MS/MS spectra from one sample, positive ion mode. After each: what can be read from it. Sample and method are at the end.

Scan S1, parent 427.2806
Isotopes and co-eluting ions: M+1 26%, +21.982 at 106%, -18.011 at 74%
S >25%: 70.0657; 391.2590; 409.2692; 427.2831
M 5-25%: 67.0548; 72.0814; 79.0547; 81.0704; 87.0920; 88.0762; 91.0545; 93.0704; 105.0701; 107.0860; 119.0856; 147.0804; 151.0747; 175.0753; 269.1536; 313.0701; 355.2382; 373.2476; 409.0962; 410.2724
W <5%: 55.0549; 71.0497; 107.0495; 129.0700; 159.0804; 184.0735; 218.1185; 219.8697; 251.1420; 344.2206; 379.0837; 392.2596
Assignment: C22H39N2O6+; most likely C22H38N2O6 as [M+H]+. No structure assigned. Retention time: 5.5 min. Energy setting: 40.

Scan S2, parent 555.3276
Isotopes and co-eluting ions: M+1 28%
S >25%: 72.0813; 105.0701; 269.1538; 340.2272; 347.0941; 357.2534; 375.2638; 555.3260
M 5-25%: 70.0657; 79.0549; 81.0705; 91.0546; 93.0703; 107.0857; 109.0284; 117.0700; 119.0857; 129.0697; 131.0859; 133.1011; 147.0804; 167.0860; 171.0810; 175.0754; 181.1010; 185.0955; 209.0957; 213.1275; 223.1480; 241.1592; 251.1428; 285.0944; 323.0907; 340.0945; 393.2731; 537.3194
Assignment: Main product ions: 375.2638 C22H35N2O3+, 357.2534 C22H33N2O2+, 105.0701 C8H9+, 72.0813 C4H10N+. Formula only (level 4): C28H46N2O9, [M+H]+. Retention time: 5.5 min. Energy setting: 40.

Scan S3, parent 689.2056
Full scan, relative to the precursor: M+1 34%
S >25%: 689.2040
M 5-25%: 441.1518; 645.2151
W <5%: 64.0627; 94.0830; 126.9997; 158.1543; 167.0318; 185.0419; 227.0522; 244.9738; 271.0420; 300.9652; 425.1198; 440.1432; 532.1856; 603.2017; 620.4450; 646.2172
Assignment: Assigned ions: 645.2151 C30H38NaO14+, 441.1518 C22H26NaO8+, 300.9652 C4H6NaO14+. C31H38NaO16+; most likely C31H38O16 as [M+Na]+. No structure assigned. Retention time: 5.5 min. Energy setting: 40.

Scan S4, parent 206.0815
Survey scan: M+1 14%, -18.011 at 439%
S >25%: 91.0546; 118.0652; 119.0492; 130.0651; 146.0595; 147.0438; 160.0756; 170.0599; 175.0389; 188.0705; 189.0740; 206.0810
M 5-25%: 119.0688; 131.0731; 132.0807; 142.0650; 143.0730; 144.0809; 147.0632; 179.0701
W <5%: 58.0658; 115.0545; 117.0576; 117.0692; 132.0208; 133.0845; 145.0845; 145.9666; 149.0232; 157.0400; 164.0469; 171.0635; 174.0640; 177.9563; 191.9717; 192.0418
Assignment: Losses: H2O (water) to 188.0705, H4O2 (two waters) to 170.0599, CH2O2 (formic acid (or H2O + CO)) to 160.0756. Marker ions: 130.0651 indolylmethyl (quinolinium). [M+H]+ of C11H11NO3. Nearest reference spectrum Indolelactic acid, O=C(O)C(O)Cc1c[nH]c2ccccc12; the fit is partial, so an isomer is as likely. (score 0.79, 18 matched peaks). Retention time: 5.5 min. Energy setting: 40.

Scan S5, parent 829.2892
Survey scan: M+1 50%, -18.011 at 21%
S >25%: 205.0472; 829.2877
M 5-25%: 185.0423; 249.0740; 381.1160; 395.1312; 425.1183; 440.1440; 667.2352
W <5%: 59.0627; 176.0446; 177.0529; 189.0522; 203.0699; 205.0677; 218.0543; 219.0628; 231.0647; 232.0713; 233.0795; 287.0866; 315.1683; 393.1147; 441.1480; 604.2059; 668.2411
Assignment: Main product ions: 425.1183 C30H17O3+, 395.1312 C17H24NaO9+, 381.1160 C16H22NaO9+, 205.0472 C9H10NaO4+. C39H50NaO18+; most likely C39H50O18 as [M+Na]+. No structure assigned. Retention time: 5.5 min. Energy setting: 40.
Candidates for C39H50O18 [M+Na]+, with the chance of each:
- COc1cc(C2OCC3C(c4cc(OC)c(OC(CO)C(O)c5cc(OC)c(OC6OC(CO)C(O)C(O)C6O)c(OC)c5)c(OC)c4)OCC23)cc(OC)c1O 0.19
- COc1cc(C2OCC3C(c4cc(OC)c(OC(CO)C(O)c5ccc(OC)c(OC6OC(CO)C(O)C(O)C6O)c5OC)c(OC)c4)OCC23)cc(OC)c1O (in silico) 0.07
- not listed 0.74

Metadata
Organism or sample type: Triticum aestivum
Acquired on: Thermo Q Exactive HF-X Orbitrap
Method: positive polarity, C18
Material: grain
Extract: 80% methanol
Strain: Zhoumai 22
Run details: cultivar: ZM22; chromatography: Reversed phase; Thermo Hypersil GOLD C18 (100 x 2.1mm, 1.9um)
Data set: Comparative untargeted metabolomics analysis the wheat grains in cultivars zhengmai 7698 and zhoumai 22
